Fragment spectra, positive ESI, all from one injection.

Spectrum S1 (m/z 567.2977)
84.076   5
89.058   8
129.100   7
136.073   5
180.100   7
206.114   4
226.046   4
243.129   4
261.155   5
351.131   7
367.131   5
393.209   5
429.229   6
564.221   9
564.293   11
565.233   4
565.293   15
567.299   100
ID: Unknown. Retention time: 3.7 min.

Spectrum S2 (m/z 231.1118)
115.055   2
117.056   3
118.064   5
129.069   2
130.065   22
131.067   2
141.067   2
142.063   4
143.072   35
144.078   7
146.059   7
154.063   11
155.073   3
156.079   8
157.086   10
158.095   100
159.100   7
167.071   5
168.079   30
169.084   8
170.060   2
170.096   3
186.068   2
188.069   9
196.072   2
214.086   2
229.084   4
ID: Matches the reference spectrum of Tetrahydroharman-3-carboxylic acid. Formula C13H14N2O2, ion [M+H]+, structure CC1NC(C(=O)O)Cc2c1[nH]c1ccccc21. Belongs to Alkaloids and derivatives > Harmala alkaloids. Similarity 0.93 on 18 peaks. Retention time: 2.2 min.
Annotated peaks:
- m/z 118.064 C8H8N+ (C5H7NO2 lost)
- m/z 130.065 C9H8N+ indolylmethyl (quinolinium)
- m/z 142.063 C10H8N+ (C3H7NO2 lost)
- m/z 146.059 C9H8NO+ (C4H7NO lost)
- m/z 154.063 C11H8N+ (C2H7NO2 lost)
- m/z 156.079 C11H10N+ (C2H5NO2 lost)
- m/z 158.095 C11H12N+ (C2H3NO2 lost)
- m/z 168.079 C12H10N+ (CH5NO2 lost)
- m/z 170.096 C12H12N+ (CH3NO2 lost)
- m/z 188.069 C11H10NO2+ (C2H5N lost)
- m/z 214.086 C13H12NO2+ (NH3 lost)

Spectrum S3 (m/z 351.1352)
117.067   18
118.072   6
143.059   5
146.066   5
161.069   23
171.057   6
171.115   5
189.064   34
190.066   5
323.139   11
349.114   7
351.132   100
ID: Unknown. Retention time: 4.3 min.

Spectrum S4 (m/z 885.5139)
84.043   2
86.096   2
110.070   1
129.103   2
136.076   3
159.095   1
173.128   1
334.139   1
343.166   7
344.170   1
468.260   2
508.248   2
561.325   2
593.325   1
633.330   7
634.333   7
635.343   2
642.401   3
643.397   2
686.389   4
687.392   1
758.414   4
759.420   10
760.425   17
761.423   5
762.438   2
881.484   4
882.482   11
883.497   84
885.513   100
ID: Unassigned. Retention time: 4.7 min.

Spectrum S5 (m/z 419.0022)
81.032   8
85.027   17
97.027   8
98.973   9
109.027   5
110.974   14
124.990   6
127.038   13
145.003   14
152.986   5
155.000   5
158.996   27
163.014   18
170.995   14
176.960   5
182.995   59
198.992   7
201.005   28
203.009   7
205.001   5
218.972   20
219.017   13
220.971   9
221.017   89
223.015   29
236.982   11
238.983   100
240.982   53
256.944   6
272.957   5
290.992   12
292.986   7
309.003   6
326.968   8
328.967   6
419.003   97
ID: C12H19Cl3O8, [M+Na]+: Sucralose or an isomer (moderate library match). C1(O)C(CCl)OC(CCl)(OC2OC(CO)C(Cl)C(O)C2O)C1O. Class: Organic oxygen compounds > Organooxygen compounds. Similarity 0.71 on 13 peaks. Retention time: 2.4 min.
Annotated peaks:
- m/z 85.027 C4H5O2+
- m/z 127.038 C6H7O3+
- m/z 220.971 C6H8Cl2NaO3+ (C6H11ClO5 lost)
- m/z 419.003 C12H19Cl3NaO8+ (precursor)

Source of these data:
Species: Homo sapiens
Mass spectrometer: maXis
Preparation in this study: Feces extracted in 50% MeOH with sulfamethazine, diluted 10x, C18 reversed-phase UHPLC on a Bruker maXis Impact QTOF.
Sample metadata: treatment: no buffer; method: C18 RP-UHPLC, Bruker maXis Impact; clinical group: HIV infection with opioid and methamphetamine addiction; extract: 50% methanol; material: feces
Title: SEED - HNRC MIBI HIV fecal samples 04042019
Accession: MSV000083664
